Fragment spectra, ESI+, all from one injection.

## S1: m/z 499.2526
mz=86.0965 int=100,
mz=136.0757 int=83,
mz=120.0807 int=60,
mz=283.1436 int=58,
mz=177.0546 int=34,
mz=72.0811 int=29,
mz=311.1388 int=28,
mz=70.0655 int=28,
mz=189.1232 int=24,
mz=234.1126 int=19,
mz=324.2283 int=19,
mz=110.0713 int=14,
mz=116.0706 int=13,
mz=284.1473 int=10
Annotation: Ion C26H35N4O6+, likely [M+H]+ of C26H34N4O6; structure open. Class: Polypeptides. RT 2.5 min.
Peaks: m/z 70.0655 C4H8N+; m/z 72.0811 C4H10N+; m/z 86.0965 C5H12N+; m/z 110.0713 C5H8N3+; m/z 116.0706 C5H10NO2+; m/z 120.0807 C8H10N+; m/z 136.0757 C8H10NO+; m/z 177.0546 C10H9O3+; m/z 189.1232 C8H17N2O3+; m/z 234.1126 C13H16NO3+; m/z 283.1436 C17H19N2O2+; m/z 311.1388 C18H19N2O3+; m/z 324.2283 C17H30N3O3+
Chance of each structure for C26H34N4O6 [M+H]+: CCC(C)C(NC(=O)C(Cc1ccccc1)NC(=O)C(N)Cc1ccc(O)cc1)C(=O)NCC(=O)O (in silico) (15%); none of these (85%)

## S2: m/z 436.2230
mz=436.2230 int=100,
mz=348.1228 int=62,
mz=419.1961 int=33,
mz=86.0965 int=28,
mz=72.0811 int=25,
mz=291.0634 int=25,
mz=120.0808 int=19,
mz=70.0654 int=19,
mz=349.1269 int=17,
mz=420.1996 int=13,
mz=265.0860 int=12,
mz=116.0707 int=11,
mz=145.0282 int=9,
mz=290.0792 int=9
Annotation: Ion C25H30N3O4+, likely [M+H]+ of C25H29N3O4; structure open. RT 2.5 min.
Peaks: m/z 70.0654 C4H8N+; m/z 72.0811 C4H10N+; m/z 86.0965 C5H12N+; m/z 116.0707 C5H10NO2+; m/z 120.0808 C8H10N+; m/z 145.0282 C9H5O2+; m/z 265.0860 C17H13O3+; m/z 290.0792 C18H12NO3+; m/z 348.1228 C21H18NO4+; m/z 419.1961 C25H27N2O4+; m/z 436.2230 precursor
Chance of each structure for C25H29N3O4 [M+H]+: Cadabicine, O=C1C=Cc2ccc(O)c(c2)Oc2ccc(cc2)C=CC(=O)NCCCNCCCCN1 (22%); O=C1C=Cc2ccc(cc2)Oc2cc(ccc2O)C=CC(=O)NCCCNCCCCN1 (in silico) (6%); none of these (72%)

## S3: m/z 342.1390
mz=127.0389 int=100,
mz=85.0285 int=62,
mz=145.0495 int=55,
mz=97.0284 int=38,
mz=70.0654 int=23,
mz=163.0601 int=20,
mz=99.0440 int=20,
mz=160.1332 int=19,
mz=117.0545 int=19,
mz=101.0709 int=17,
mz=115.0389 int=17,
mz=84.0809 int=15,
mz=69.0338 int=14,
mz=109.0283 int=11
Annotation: The ion is C12H24NO10+. RT 0.4 min.
Peaks: m/z 69.0338 C4H5O+; m/z 85.0285 C4H5O2+; m/z 97.0284 C5H5O2+; m/z 99.0440 C5H7O2+; m/z 109.0283 C6H5O2+; m/z 115.0389 C5H7O3+; m/z 117.0545 C5H9O3+; m/z 127.0389 C6H7O3+; m/z 145.0495 C6H9O4+; m/z 160.1332 C8H18NO2+; m/z 163.0601 C6H11O5+

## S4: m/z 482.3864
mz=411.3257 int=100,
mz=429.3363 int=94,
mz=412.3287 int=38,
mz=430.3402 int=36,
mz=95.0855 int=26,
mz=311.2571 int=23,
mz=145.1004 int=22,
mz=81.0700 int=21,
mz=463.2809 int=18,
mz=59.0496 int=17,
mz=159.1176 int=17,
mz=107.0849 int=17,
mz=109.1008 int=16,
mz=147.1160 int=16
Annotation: Ion C28H52NO5+, likely [M+NH4]+ of C28H48O5; structure open. Class: Steroids and steroid derivatives. RT 5.1 min.
Peaks: m/z 59.0496 C3H7O+; m/z 81.0700 C6H9+; m/z 95.0855 C7H11+; m/z 107.0849 C8H11+; m/z 109.1008 C8H13+; m/z 145.1004 C11H13+; m/z 147.1160 C11H15+; m/z 159.1176 C12H15+; m/z 311.2571 C19H35O3+; m/z 411.3257 C28H43O2+; m/z 429.3363 C28H45O3+
Chance of each structure for C28H48O5 [M+NH4]+: CC(CCC(C)C1CCC2C3C(O)CC4CC(O)CCC4(C)C3CC(O)C12C)C(C)C(=O)O (5%); CCC1C(O)C2C3CCC(C(C)CC(C)C(=O)O)C3(C)C(O)CC2C2(C)CCC(O)CC12C (4%); CCC1C2CC(O)CCC2(C)C2CC(O)C3(C)C(C(C)CC(C)C(=O)O)CCC3C2C1(C)O (3%); none of these (88%)

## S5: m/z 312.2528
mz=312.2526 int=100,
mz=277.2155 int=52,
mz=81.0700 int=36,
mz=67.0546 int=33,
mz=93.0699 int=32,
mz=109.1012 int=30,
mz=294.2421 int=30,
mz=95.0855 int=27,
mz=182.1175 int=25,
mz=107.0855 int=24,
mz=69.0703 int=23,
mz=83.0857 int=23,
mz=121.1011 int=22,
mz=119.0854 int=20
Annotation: The ion is C18H34NO3+. RT 3.8 min.
Peaks: m/z 67.0546 C5H7+; m/z 69.0703 C5H9+; m/z 81.0700 C6H9+; m/z 83.0857 C6H11+; m/z 93.0699 C7H9+; m/z 95.0855 C7H11+; m/z 107.0855 C8H11+; m/z 109.1012 C8H13+; m/z 119.0854 C9H11+; m/z 121.1011 C9H13+; m/z 182.1175 C10H16NO2+; m/z 277.2155 C18H29O2+; m/z 294.2421 C18H32NO2+; m/z 312.2526 precursor

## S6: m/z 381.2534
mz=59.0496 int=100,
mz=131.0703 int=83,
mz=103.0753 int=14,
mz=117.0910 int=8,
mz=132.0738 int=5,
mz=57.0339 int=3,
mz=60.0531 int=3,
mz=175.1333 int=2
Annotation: No annotation. RT 3.3 min.

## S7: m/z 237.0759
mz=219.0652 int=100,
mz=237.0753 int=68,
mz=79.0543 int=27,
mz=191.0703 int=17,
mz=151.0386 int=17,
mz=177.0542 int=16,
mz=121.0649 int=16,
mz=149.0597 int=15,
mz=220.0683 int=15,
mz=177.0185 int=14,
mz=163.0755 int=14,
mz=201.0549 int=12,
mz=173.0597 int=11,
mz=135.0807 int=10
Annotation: The ion is C12H13O5+. RT 1.8 min.
Peaks: m/z 79.0543 C6H7+; m/z 121.0649 C8H9O+; m/z 135.0807 C9H11O+; m/z 149.0597 C9H9O2+; m/z 151.0386 C8H7O3+; m/z 163.0755 C10H11O2+; m/z 173.0597 C11H9O2+; m/z 177.0185 C9H5O4+; m/z 177.0542 C10H9O3+; m/z 191.0703 C11H11O3+; m/z 201.0549 C12H9O3+; m/z 219.0652 C12H11O4+; m/z 237.0753 precursor

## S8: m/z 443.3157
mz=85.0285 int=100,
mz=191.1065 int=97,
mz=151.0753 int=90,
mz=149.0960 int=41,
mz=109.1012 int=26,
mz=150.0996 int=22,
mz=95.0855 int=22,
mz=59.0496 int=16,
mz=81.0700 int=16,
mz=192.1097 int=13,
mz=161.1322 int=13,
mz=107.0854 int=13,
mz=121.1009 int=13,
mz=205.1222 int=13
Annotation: The ion is C28H43O4+. Class: Prenol lipids. RT 4.8 min.
Peaks: m/z 59.0496 C3H7O+; m/z 81.0700 C6H9+; m/z 85.0285 C4H5O2+; m/z 95.0855 C7H11+; m/z 107.0854 C8H11+; m/z 109.1012 C8H13+; m/z 121.1009 C9H13+; m/z 149.0960 C10H13O+; m/z 151.0753 C9H11O2+; m/z 161.1322 C12H17+; m/z 191.1065 C12H15O2+; m/z 205.1222 C13H17O2+

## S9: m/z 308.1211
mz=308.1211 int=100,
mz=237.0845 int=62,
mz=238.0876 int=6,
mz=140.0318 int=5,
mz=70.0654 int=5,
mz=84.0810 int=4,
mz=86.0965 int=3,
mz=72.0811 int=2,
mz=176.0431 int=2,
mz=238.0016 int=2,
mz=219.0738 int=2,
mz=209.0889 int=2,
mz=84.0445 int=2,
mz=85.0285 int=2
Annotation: Ion C12H19N3NaO5+, likely [M+Na]+ of C12H19N3O5; structure open. RT 0.5 min.
Peaks: m/z 70.0654 C4H8N+; m/z 84.0810 C5H10N+; m/z 86.0965 C5H12N+; m/z 140.0318 C4H7NNaO3+; m/z 237.0845 C9H14N2NaO4+; m/z 308.1211 precursor

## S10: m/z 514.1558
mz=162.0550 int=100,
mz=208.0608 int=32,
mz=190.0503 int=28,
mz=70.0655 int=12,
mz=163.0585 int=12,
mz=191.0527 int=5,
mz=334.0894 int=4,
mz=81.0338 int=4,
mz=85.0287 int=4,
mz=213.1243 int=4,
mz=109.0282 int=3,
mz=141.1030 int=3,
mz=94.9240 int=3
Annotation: The ion is C22H28NO13+. RT 1.2 min.
Peaks: m/z 70.0655 C4H8N+; m/z 81.0338 C5H5O+; m/z 162.0550 C9H8NO2+; m/z 190.0503 C10H8NO3+; m/z 208.0608 C10H10NO4+

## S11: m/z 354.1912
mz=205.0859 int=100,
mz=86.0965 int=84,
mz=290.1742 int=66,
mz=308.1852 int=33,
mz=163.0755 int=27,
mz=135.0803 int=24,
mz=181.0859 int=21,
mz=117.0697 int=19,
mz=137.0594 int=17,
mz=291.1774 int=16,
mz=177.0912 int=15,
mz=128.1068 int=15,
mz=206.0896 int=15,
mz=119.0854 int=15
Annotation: Ion C18H28NO6+, likely [M+H]+ of C18H27NO6; structure open. Class: Carboxylic acids and derivatives. RT 3.0 min.
Peaks: m/z 86.0965 C5H12N+; m/z 117.0697 C9H9+; m/z 119.0854 C9H11+; m/z 128.1068 C7H14NO+; m/z 135.0803 C9H11O+; m/z 137.0594 C8H9O2+; m/z 163.0755 C10H11O2+; m/z 177.0912 C11H13O2+; m/z 181.0859 C10H13O3+; m/z 205.0859 C12H13O3+; m/z 290.1742 C17H24NO3+; m/z 308.1852 C17H26NO4+
Chance of each structure for C18H27NO6 [M+H]+: CCC(C)C(NC(=O)CC1CCC(=O)C1CC=CCC(=O)O)C(=O)O (48%); none of these (52%)

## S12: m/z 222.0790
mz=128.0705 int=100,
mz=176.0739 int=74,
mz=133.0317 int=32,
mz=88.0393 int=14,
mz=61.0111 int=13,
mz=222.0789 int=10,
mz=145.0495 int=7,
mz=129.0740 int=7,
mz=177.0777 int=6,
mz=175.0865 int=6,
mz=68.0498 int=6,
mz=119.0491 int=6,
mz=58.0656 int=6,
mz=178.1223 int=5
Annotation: Ion C8H16NO4S+, likely [M+H]+ of C8H15NO4S; structure open. Class: Carboxylic acids and derivatives. RT 0.4 min.
Peaks: m/z 58.0656 C3H8N+; m/z 61.0111 C2H5S+; m/z 68.0498 C4H6N+; m/z 88.0393 C3H6NO2+; m/z 119.0491 C8H7O+; m/z 128.0705 C6H10NO2+; m/z 133.0317 C5H9O2S+; m/z 145.0495 C6H9O4+; m/z 176.0739 C7H14NO2S+; m/z 222.0789 precursor

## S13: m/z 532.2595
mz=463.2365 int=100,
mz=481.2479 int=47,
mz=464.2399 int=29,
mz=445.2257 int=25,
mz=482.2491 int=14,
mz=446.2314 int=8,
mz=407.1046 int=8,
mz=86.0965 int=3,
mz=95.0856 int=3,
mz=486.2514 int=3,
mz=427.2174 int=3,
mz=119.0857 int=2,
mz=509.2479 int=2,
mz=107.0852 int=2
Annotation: Not annotated. RT 4.3 min.

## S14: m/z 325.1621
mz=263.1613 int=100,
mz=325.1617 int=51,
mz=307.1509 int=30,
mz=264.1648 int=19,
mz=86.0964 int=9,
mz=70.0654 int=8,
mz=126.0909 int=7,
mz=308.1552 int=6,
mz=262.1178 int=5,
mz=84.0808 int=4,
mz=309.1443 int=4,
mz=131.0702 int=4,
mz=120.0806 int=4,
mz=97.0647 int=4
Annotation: Ion C15H26NaO6+, likely [M+Na]+ of C15H26O6; structure open. RT 2.5 min.
Peaks: m/z 131.0702 C6H11O3+; m/z 263.1613 C14H24NaO3+; m/z 307.1509 C15H24NaO5+; m/z 325.1617 precursor

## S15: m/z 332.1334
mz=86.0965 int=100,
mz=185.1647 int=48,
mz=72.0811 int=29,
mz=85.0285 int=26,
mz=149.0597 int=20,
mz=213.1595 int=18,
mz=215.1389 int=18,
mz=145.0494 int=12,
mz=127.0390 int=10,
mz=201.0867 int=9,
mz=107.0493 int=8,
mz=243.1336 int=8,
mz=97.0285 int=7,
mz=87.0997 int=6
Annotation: The ion is C14H22NO8+. RT 0.7 min.
Peaks: m/z 85.0285 C4H5O2+; m/z 97.0285 C5H5O2+; m/z 107.0493 C7H7O+; m/z 127.0390 C6H7O3+; m/z 145.0494 C6H9O4+; m/z 149.0597 C9H9O2+

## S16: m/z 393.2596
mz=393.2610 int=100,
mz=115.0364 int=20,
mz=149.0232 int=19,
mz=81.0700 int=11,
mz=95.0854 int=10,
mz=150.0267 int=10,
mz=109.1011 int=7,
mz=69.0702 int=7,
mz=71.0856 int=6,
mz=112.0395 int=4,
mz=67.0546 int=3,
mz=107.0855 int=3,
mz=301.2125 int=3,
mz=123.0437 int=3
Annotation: Ion C21H38NaO5+, likely [M+Na]+ of C21H38O5; structure open. RT 5.0 min.
Peaks: m/z 67.0546 C5H7+; m/z 69.0702 C5H9+; m/z 71.0856 C5H11+; m/z 81.0700 C6H9+; m/z 95.0854 C7H11+; m/z 107.0855 C8H11+; m/z 109.1011 C8H13+; m/z 115.0364 C3H8NaO3+; m/z 123.0437 C7H7O2+; m/z 301.2125 C18H30NaO2+; m/z 393.2610 precursor

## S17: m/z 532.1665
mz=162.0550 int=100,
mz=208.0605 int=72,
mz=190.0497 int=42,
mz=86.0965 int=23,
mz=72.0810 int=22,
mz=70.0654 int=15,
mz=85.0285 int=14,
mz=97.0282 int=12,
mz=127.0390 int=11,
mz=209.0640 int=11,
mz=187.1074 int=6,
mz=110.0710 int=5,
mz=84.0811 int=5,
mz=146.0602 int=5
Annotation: Ion C22H30NO14+, likely [M+H]+ of C22H29NO14; structure open. RT 1.5 min.
Peaks: m/z 70.0654 C4H8N+; m/z 72.0810 C4H10N+; m/z 84.0811 C5H10N+; m/z 85.0285 C4H5O2+; m/z 86.0965 C5H12N+; m/z 97.0282 C5H5O2+; m/z 127.0390 C6H7O3+; m/z 146.0602 C9H8NO+; m/z 162.0550 C9H8NO2+; m/z 190.0497 C10H8NO3+; m/z 208.0605 C10H10NO4+

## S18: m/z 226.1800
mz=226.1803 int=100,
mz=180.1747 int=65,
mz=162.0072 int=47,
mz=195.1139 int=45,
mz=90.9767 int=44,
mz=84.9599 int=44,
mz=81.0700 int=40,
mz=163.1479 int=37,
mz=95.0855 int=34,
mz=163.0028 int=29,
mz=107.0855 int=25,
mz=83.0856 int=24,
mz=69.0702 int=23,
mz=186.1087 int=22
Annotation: The ion is C13H24NO2+. RT 3.7 min.
Peaks: m/z 69.0702 C5H9+; m/z 81.0700 C6H9+; m/z 83.0856 C6H11+; m/z 95.0855 C7H11+; m/z 107.0855 C8H11+; m/z 163.1479 C12H19+; m/z 180.1747 C12H22N+; m/z 226.1803 precursor

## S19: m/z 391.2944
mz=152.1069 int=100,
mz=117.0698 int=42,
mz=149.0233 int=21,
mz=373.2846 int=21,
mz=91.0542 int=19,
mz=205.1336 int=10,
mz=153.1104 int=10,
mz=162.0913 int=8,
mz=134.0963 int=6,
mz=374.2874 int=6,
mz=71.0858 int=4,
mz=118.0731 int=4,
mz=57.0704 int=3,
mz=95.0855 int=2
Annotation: Ion C23H39N2O3+, likely [M+H]+ of C23H38N2O3; structure open. Class: Carboxylic acids and derivatives. RT 5.1 min.
Peaks: m/z 71.0858 C5H11+; m/z 91.0542 C7H7+; m/z 117.0698 C9H9+; m/z 134.0963 C9H12N+; m/z 149.0233 C8H5O3+; m/z 152.1069 C9H14NO+; m/z 162.0913 C10H12NO+; m/z 205.1336 C12H17N2O+; m/z 373.2846 C23H37N2O2+
Chance of each structure for C23H38N2O3 [M+H]+: CCCCCCCCCCC(=O)NC(C)C(=O)NC(CO)Cc1ccccc1 (in silico) (16%); none of these (84%)

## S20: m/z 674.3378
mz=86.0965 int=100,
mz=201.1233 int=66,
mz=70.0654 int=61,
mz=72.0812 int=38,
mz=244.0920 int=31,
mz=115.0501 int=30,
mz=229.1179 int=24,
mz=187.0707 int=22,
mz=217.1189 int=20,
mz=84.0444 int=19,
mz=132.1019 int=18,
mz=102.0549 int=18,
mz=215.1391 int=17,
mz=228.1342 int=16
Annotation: Ion C28H48N7O12+, likely [M+H]+ of C28H47N7O12; structure open. Class: Carboxylic acids and derivatives. RT 2.2 min.
Peaks: m/z 70.0654 C4H8N+; m/z 72.0812 C4H10N+; m/z 84.0444 C4H6NO+; m/z 86.0965 C5H12N+; m/z 102.0549 C4H8NO2+; m/z 115.0501 C4H7N2O2+; m/z 132.1019 C6H14NO2+; m/z 187.0707 C7H11N2O4+; m/z 201.1233 C9H17N2O3+; m/z 215.1391 C10H19N2O3+; m/z 228.1342 C10H18N3O3+; m/z 229.1179 C10H17N2O4+; m/z 244.0920 C9H14N3O5+

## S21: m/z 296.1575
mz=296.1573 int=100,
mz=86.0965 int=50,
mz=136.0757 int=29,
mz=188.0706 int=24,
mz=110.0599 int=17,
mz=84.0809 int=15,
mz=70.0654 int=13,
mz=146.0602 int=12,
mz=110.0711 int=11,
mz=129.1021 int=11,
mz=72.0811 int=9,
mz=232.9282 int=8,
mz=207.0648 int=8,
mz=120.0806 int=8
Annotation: Ion C12H23N3NaO4+, likely [M+Na]+ of C12H23N3O4; structure open. Class: Carboxylic acids and derivatives. Another ion of the same compound would help confirm this. RT 1.8 min.
Peaks: m/z 70.0654 C4H8N+; m/z 72.0811 C4H10N+; m/z 84.0809 C5H10N+; m/z 86.0965 C5H12N+; m/z 110.0599 C6H8NO+; m/z 110.0711 C5H8N3+; m/z 120.0806 C8H10N+; m/z 129.1021 C6H13N2O+; m/z 136.0757 C8H10NO+; m/z 146.0602 C9H8NO+; m/z 296.1573 precursor

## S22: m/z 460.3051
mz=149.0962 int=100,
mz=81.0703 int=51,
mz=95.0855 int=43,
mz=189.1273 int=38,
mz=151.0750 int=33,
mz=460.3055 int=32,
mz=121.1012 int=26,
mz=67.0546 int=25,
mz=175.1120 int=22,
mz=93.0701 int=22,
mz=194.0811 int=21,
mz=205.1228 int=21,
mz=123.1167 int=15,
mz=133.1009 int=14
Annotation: The ion is C27H42NO5+. RT 4.5 min.
Peaks: m/z 67.0546 C5H7+; m/z 81.0703 C6H9+; m/z 93.0701 C7H9+; m/z 95.0855 C7H11+; m/z 121.1012 C9H13+; m/z 123.1167 C9H15+; m/z 133.1009 C10H13+; m/z 149.0962 C10H13O+; m/z 151.0750 C9H11O2+; m/z 175.1120 C12H15O+; m/z 189.1273 C13H17O+; m/z 194.0811 C10H12NO3+; m/z 205.1228 C13H17O2+; m/z 460.3055 precursor

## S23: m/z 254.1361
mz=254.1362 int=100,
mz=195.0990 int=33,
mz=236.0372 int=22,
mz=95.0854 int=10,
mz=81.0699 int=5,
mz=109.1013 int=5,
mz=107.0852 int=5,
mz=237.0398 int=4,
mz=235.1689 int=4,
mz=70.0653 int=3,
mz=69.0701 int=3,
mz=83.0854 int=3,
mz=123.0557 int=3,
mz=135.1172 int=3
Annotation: Ion C11H21NNaO4+, likely [M+Na]+ of C11H21NO4; structure open. Another ion of the same compound would help confirm this. RT 2.1 min.
Peaks: m/z 69.0701 C5H9+; m/z 70.0653 C4H8N+; m/z 81.0699 C6H9+; m/z 83.0854 C6H11+; m/z 95.0854 C7H11+; m/z 107.0852 C8H11+; m/z 109.1013 C8H13+; m/z 135.1172 C10H15+; m/z 195.0990 C9H16NaO3+; m/z 254.1362 precursor

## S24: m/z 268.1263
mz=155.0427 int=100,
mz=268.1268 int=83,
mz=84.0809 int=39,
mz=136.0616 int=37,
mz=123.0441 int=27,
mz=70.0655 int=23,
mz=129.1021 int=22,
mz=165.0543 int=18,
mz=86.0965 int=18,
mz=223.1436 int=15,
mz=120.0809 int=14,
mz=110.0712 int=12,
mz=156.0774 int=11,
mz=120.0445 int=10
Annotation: Ion C10H19N3NaO4+, likely [M+Na]+ of C10H19N3O4; structure open. Class: Carboxylic acids and derivatives. Another ion of the same compound would help confirm this. RT 0.6 min.
Peaks: m/z 70.0655 C4H8N+; m/z 84.0809 C5H10N+; m/z 86.0965 C5H12N+; m/z 110.0712 C5H8N3+; m/z 120.0445 C7H6NO+; m/z 120.0809 C8H10N+; m/z 123.0441 C7H7O2+; m/z 129.1021 C6H13N2O+; m/z 155.0427 C4H8N2NaO3+; m/z 165.0543 C9H9O3+; m/z 268.1268 precursor

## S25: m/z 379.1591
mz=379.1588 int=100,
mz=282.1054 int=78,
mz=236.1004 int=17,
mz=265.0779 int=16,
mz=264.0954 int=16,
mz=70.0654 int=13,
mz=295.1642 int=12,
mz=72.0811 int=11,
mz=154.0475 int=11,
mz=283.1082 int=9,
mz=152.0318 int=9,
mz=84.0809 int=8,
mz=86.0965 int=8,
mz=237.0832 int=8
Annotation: Ion C15H24N4NaO6+, likely [M+Na]+ of C15H24N4O6; structure open. RT 0.6 min.
Peaks: m/z 70.0654 C4H8N+; m/z 72.0811 C4H10N+; m/z 84.0809 C5H10N+; m/z 86.0965 C5H12N+; m/z 152.0318 C5H7NNaO3+; m/z 154.0475 C5H9NNaO3+; m/z 236.1004 C9H15N3NaO3+; m/z 264.0954 C10H15N3NaO4+; m/z 265.0779 C10H14N2NaO5+; m/z 282.1054 C10H17N3NaO5+; m/z 379.1588 precursor

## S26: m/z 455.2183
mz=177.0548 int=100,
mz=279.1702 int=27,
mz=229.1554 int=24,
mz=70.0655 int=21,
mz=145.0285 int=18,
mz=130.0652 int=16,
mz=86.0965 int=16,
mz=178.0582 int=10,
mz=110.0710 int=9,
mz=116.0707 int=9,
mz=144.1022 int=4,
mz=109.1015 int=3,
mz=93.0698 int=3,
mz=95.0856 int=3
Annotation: Ion C25H31N2O6+, likely [M+H]+ of C25H30N2O6; structure open. Class: Cinnamic acids and derivatives. RT 3.4 min.
Peaks: m/z 70.0655 C4H8N+; m/z 86.0965 C5H12N+; m/z 116.0707 C5H10NO2+; m/z 130.0652 C9H8N+; m/z 145.0285 C9H5O2+; m/z 177.0548 C10H9O3+; m/z 229.1554 C11H21N2O3+; m/z 279.1702 C15H23N2O3+
Chance of each structure for C25H30N2O6 [M+H]+: COc1cc(C=CC(=O)NCCCCCNC(=O)C=Cc2ccc(O)c(OC)c2)ccc1O (in silico) (14%); COc1cc(C=CC(=O)N(CCCCCN)C(=O)C=Cc2ccc(O)c(OC)c2)ccc1O (in silico) (3%); none of these (83%)

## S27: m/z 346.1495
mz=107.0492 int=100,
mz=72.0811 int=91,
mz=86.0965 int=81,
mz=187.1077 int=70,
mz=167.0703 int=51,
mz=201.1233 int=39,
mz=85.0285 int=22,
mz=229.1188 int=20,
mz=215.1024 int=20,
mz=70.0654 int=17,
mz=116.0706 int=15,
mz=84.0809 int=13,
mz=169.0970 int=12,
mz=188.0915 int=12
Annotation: The ion is C15H24NO8+. RT 1.9 min.
Peaks: m/z 85.0285 C4H5O2+; m/z 107.0492 C7H7O+; m/z 167.0703 C9H11O3+; m/z 188.0915 C8H14NO4+

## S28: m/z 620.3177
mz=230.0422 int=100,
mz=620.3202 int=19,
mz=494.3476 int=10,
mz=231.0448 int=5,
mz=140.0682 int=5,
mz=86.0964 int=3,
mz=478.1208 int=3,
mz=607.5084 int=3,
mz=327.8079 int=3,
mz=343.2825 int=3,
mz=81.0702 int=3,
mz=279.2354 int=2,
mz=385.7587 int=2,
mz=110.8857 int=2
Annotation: Unknown. RT 4.5 min.

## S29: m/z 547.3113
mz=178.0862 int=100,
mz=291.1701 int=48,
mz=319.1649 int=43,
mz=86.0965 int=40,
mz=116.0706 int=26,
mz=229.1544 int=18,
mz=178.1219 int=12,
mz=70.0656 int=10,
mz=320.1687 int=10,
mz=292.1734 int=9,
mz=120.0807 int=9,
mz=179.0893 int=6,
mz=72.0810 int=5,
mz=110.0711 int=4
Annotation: Ion C28H43N4O7+, likely [M+H]+ of C28H42N4O7; structure open. RT 3.0 min.
Peaks: m/z 70.0656 C4H8N+; m/z 72.0810 C4H10N+; m/z 86.0965 C5H12N+; m/z 110.0711 C5H8N3+; m/z 116.0706 C5H10NO2+; m/z 120.0807 C8H10N+; m/z 178.0862 C10H12NO2+; m/z 178.1219 C11H16NO+; m/z 229.1544 C11H21N2O3+; m/z 291.1701 C16H23N2O3+; m/z 319.1649 C17H23N2O4+

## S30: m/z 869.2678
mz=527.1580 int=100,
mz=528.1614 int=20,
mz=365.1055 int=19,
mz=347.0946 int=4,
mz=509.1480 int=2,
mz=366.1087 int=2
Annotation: No annotation. RT 0.3 min.

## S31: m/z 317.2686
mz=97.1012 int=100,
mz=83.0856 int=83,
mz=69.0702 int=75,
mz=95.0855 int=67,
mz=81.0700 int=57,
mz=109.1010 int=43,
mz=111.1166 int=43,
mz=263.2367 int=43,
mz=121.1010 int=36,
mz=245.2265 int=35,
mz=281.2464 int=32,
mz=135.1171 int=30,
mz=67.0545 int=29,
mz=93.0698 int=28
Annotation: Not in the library, but it fragments like 16-hydroxypalmitic acid (O=C(O)CCCCCCCCCCCCCCCO) offset by +44.0262 = +C2H4O. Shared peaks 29, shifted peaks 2. Formula C18H36O4, [M+H]+. The link is tentative. RT 4.4 min.
Peaks: m/z 67.0545 C5H7+; m/z 69.0702 C5H9+; m/z 81.0700 C6H9+; m/z 83.0856 C6H11+; m/z 93.0698 C7H9+; m/z 95.0855 C7H11+; m/z 97.1012 C7H13+; m/z 109.1010 C8H13+; m/z 111.1166 C8H15+; m/z 121.1010 C9H13+; m/z 135.1171 C10H15+; m/z 263.2367 C18H31O+; m/z 281.2464 C18H33O2+

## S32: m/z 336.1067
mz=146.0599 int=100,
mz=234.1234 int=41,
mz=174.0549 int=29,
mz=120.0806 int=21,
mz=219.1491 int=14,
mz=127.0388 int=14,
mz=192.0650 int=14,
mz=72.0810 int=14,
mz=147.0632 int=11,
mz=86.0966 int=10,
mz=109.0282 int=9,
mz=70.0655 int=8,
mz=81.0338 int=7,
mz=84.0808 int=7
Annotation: The ion is C16H18NO7+. RT 1.7 min.
Peaks: m/z 70.0655 C4H8N+; m/z 72.0810 C4H10N+; m/z 81.0338 C5H5O+; m/z 84.0808 C5H10N+; m/z 86.0966 C5H12N+; m/z 109.0282 C6H5O2+; m/z 120.0806 C8H10N+; m/z 127.0388 C6H7O3+; m/z 146.0599 C9H8NO+; m/z 174.0549 C10H8NO2+; m/z 192.0650 C10H10NO3+; m/z 234.1234 C14H18O3+•
Chance of each structure for C16H19NO8 [M+H-H2O]+: 2-oxindole-3-acetyl-glucose, O=C(CC1C(=O)Nc2ccccc21)OC1OC(CO)C(O)C(O)C1O (8%); O=C(CC1C(=O)Nc2ccccc21)OCC1OC(O)C(O)C(O)C1O (in silico) (5%); none of these (87%)

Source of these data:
Source: Mus musculus
Instrument: Q Exactive
Material: feces
Method: C18 UHPLC, Q Exactive, positive mode
Strain: C57BL/6N
Dataset: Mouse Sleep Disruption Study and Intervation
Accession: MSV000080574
